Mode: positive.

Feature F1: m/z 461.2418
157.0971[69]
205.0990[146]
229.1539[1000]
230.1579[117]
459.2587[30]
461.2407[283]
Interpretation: Ion C20H37N4O6S+, likely [M+H]+ of C20H36N4O6S; structure open. Class: Carboxylic acids and derivatives. Confidence 0.96. tR 3.0 min.
Possible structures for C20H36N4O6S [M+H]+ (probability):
- CCC(C)C(NC(=O)C1CCCN1C(=O)C(CCSC)NC(=O)C(N)C(C)O)C(=O)O (in silico): 13%
- CSCCC(NC(=O)C(N)C(C)O)C(=O)N1CCCC1C(=O)NC(CC(C)C)C(=O)O (in silico): 6%
- something else: 81%
Fragment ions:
- m/z 157.0971 C7H13N2O2+
- m/z 229.1539 C11H21N2O3+
- m/z 461.2407 C20H37N4O6S+ precursor

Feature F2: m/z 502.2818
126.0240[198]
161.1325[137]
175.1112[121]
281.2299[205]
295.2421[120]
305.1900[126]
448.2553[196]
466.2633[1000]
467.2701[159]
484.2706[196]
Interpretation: Ion formula C25H44NO7S+; adduct and structure open. Class: Steroids and steroid derivatives. Confidence 0.93. tR 3.4 min.
Fragment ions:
- m/z 161.1325 C12H17+
- m/z 175.1112 C12H15O+
- m/z 281.2299 C18H33S+
- m/z 295.2421 C22H31+
- m/z 305.1900 C22H25O+
- m/z 466.2633 C25H40NO5S+ (loss of 2 H2O)
- m/z 467.2701 C25H41NO5S+•
- m/z 484.2706 C25H42NO6S+ (loss of H2O)

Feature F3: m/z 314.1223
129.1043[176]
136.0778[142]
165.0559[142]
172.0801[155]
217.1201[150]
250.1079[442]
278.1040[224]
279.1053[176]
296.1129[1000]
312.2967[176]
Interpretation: Ion formula C14H20NO7+; adduct and structure open. Confidence 0.93. tR 0.7 min.
Fragment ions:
- m/z 250.1079 C13H16NO4+ (loss of CH2O2 + H2O)
- m/z 278.1040 C14H16NO5+ (loss of 2 H2O)
- m/z 296.1129 C14H18NO6+ (loss of H2O)

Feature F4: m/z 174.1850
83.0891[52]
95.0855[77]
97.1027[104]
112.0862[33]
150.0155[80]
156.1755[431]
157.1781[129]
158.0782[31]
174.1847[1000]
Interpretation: Ion C10H24NO+, likely [M+H]+ of C10H23NO; structure open. Confidence 0.96. tR 3.8 min.
Fragment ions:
- m/z 95.0855 C7H11+ (loss of C3H13NO)
- m/z 156.1755 C10H22N+ (loss of H2O)
- m/z 174.1847 C10H24NO+ precursor

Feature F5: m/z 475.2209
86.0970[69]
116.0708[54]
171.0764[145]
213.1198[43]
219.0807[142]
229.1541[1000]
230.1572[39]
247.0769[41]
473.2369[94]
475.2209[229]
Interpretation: Ion C20H35N4O7S+, likely [M+H]+ of C20H34N4O7S; structure open. Confidence 0.93. tR 2.7 min.
Possible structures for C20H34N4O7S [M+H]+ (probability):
- CCC(C)C(NC(=O)C1CCCN1C(=O)C(CCSC)NC(=O)C(N)CC(=O)O)C(=O)O (in silico): 10%
- CSCCC(NC(=O)C(N)CC(=O)O)C(=O)N1CCCC1C(=O)NC(CC(C)C)C(=O)O (in silico): 4%
- something else: 86%
Fragment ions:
- m/z 86.0970 C5H12N+
- m/z 116.0708 C5H10NO2+
- m/z 171.0764 C7H11N2O3+
- m/z 213.1198 C5H17N4O5+
- m/z 229.1541 C11H21N2O3+
- m/z 247.0769 C17H11O2+
- m/z 475.2209 C20H35N4O7S+ precursor

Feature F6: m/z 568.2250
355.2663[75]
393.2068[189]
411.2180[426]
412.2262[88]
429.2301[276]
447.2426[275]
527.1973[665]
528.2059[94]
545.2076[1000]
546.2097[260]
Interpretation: Unassigned. tR 4.7 min.

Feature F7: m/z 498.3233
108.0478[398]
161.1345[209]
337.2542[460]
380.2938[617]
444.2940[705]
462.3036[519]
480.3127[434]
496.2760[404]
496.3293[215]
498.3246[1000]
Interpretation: Ion formula C27H48NO5S+; adduct and structure open. Class: Steroids and steroid derivatives. Confidence 0.96. tR 4.8 min.
Possible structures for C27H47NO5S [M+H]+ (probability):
- CC(CCC(=O)NCCS(C)(=O)=O)C1CCC2C3C(O)CC4CC(O)CCC4(C)C3CCC12C: 14%
- CC(CCC(=O)NCCS(C)=O)C1CCC2C3C(O)CC4CC(O)CCC4(C)C3CC(O)C12C: 11%
- something else: 75%
Fragment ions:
- m/z 108.0478 C3H10NOS+
- m/z 337.2542 C24H33O+
- m/z 380.2938 C26H38NO+
- m/z 444.2940 C27H42NO2S+ (loss of 3 H2O)
- m/z 462.3036 C27H44NO3S+ (loss of 2 H2O)
- m/z 480.3127 C27H46NO4S+ (loss of H2O)
- m/z 498.3246 C27H48NO5S+ precursor

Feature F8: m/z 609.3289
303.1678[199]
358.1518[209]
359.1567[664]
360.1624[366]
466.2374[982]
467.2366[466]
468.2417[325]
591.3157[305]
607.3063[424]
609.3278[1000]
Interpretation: Ion C33H45N4O7+, likely [M+H]+ of C33H44N4O7; structure open. Class: Tetrapyrroles and derivatives. Confidence 0.93. tR 3.8 min.
Fragment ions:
- m/z 358.1518 C19H22N2O5+•
- m/z 359.1567 C14H23N4O7+
- m/z 360.1624 C14H24N4O7+•
- m/z 466.2374 C31H32NO3+
- m/z 591.3157 C33H43N4O6+ (loss of H2O)
- m/z 609.3278 C33H45N4O7+ precursor

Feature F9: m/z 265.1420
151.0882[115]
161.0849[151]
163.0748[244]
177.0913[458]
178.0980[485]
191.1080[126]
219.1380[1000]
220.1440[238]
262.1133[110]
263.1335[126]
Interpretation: Ion formula C15H21O4+; adduct and structure open. Confidence 0.93. tR 3.2 min.
Fragment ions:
- m/z 163.0748 C10H11O2+
- m/z 177.0913 C11H13O2+ (loss of C4H8O2)
- m/z 178.0980 C11H14O2+•
- m/z 219.1380 C14H19O2+ (loss of CH2O2)

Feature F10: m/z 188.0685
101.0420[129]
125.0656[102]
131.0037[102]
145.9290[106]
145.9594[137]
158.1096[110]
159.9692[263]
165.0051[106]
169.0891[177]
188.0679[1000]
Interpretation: No confident match or formula. tR 1.1 min.

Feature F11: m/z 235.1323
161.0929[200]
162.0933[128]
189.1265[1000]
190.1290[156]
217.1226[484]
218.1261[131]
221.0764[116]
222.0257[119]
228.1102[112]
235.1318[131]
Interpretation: Ion formula C14H19O3+; adduct and structure open. Confidence 0.92. tR 3.2 min.
Fragment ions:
- m/z 189.1265 C13H17O+ (loss of CH2O2)
- m/z 217.1226 C14H17O2+ (loss of H2O)
- m/z 235.1318 C14H19O3+ precursor

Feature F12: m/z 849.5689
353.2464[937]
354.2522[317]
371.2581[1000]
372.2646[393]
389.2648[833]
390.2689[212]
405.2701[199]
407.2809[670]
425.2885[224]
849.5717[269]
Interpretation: Ion formula C48H81O12+; adduct and structure open. Class: Steroids and steroid derivatives. Confidence 1.00. tR 3.7 min.
Fragment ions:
- m/z 353.2464 C24H33O2+
- m/z 371.2581 C24H35O3+
- m/z 372.2646 C24H36O3+•
- m/z 407.2809 C24H39O5+
- m/z 425.2885 C24H41O6+

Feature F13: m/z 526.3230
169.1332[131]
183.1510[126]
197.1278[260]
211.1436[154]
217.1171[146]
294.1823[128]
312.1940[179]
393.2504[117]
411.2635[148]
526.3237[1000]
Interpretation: Ion C25H44N5O7+, likely [M+H]+ of C25H43N5O7; structure open. Class: Polypeptides. Confidence 0.93. tR 2.9 min.
Fragment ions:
- m/z 169.1332 C9H17N2O+
- m/z 197.1278 C10H17N2O2+
- m/z 211.1436 C11H19N2O2+
- m/z 294.1823 C15H24N3O3+
- m/z 312.1940 C17H28O5+•
- m/z 393.2504 C20H33N4O4+
- m/z 526.3237 C25H44N5O7+ precursor

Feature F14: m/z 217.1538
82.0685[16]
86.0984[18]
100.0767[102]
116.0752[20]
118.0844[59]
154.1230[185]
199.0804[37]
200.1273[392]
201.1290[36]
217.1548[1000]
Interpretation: Ion C10H21N2O3+, likely [M+H]+ of C10H20N2O3; structure open. Class: Carboxylic acids and derivatives. Confidence 0.95. tR 1.6 min.
Possible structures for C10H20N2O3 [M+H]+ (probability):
- 2-(5-aminopentanoylamino)-3-methylbutanoic acid, CC(C)C(NC(=O)CCCCN)C(=O)O: 14%
- something else: 86%
Fragment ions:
- m/z 100.0767 C5H10NO+
- m/z 154.1230 C9H16NO+ (loss of CH5NO2)
- m/z 200.1273 C10H18NO3+ (loss of NH3)
- m/z 217.1548 C10H21N2O3+ precursor

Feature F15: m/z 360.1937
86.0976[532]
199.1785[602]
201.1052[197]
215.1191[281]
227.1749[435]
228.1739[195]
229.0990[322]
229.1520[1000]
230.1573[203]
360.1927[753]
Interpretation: Not annotated. tR 3.0 min.

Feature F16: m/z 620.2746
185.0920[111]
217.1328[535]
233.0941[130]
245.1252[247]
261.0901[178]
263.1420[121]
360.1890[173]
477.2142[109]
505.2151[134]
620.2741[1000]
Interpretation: Ion C29H42N5O8S+, likely [M+H]+ of C29H41N5O8S; structure open. Class: Polypeptides. Confidence 0.94. tR 3.7 min.
Possible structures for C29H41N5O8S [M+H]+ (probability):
- CSCCC(NC(=O)C(N)CCC(=O)O)C(=O)N1CCCC1C(=O)NC(Cc1ccccc1)C(=O)N1CCCC1C(=O)O (in silico): 23%
- something else: 77%
Fragment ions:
- m/z 185.0920 C8H13N2O3+
- m/z 217.1328 C13H17N2O+
- m/z 245.1252 C9H17N4O4+
- m/z 360.1890 C14H26N5O6+
- m/z 620.2741 C29H42N5O8S+ precursor

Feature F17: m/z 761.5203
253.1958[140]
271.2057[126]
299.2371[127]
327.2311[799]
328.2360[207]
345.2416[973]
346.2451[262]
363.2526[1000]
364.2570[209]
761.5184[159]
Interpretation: Ion formula C44H73O10+; adduct and structure open. Class: Steroids and steroid derivatives. Confidence 0.93. tR 4.4 min.
Fragment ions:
- m/z 253.1958 C19H25+
- m/z 271.2057 C19H27O+
- m/z 299.2371 C21H31O+
- m/z 327.2311 C22H31O2+
- m/z 345.2416 C22H33O3+
- m/z 363.2526 C22H35O4+
- m/z 761.5184 C44H73O10+ precursor

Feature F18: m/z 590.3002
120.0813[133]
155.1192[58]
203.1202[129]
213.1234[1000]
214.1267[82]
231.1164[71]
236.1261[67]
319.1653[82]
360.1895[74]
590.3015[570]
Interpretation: Ion C29H44N5O6S+, likely [M+H]+ of C29H43N5O6S; structure open. Class: Polypeptides. Confidence 0.94. tR 3.5 min.
Possible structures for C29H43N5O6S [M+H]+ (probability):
- CSCCC(NC(=O)C(N)C(C)C)C(=O)NC(Cc1ccccc1)C(=O)N1CCCC1C(=O)N1CCCC1C(=O)O (in silico): 20%
- something else: 80%
Fragment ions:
- m/z 120.0813 C8H10N+
- m/z 213.1234 C10H17N2O3+
- m/z 319.1653 C17H23N2O4+
- m/z 590.3015 C29H44N5O6S+ precursor

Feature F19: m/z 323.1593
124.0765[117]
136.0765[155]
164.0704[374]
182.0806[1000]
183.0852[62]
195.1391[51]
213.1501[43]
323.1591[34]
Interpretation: Ion formula probably C16H23N2O5+. Confidence 0.51. tR 2.7 min.
Fragment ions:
- m/z 124.0765 C7H10NO+
- m/z 136.0765 C8H10NO+
- m/z 164.0704 C9H10NO2+
- m/z 182.0806 C9H12NO3+
- m/z 195.1391 C12H19O2+
- m/z 323.1591 C16H23N2O5+ precursor

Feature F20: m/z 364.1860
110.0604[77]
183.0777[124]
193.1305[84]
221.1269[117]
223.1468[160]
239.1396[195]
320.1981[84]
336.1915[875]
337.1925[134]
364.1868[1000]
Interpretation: Ion formula C18H26N3O5+; adduct and structure open. Confidence 0.92. tR 3.4 min.
Fragment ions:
- m/z 110.0604 C6H8NO+
- m/z 239.1396 C12H19N2O3+
- m/z 320.1981 C17H26N3O3+ (loss of CO2)
- m/z 336.1915 C17H26N3O4+ (loss of CO)
- m/z 364.1868 C18H26N3O5+ precursor

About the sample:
Sample origin: Mus musculus
MS platform: maXis
Preparation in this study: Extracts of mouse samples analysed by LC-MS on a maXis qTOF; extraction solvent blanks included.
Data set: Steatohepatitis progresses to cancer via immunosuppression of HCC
Tags: HCC, NAFLD, NASH
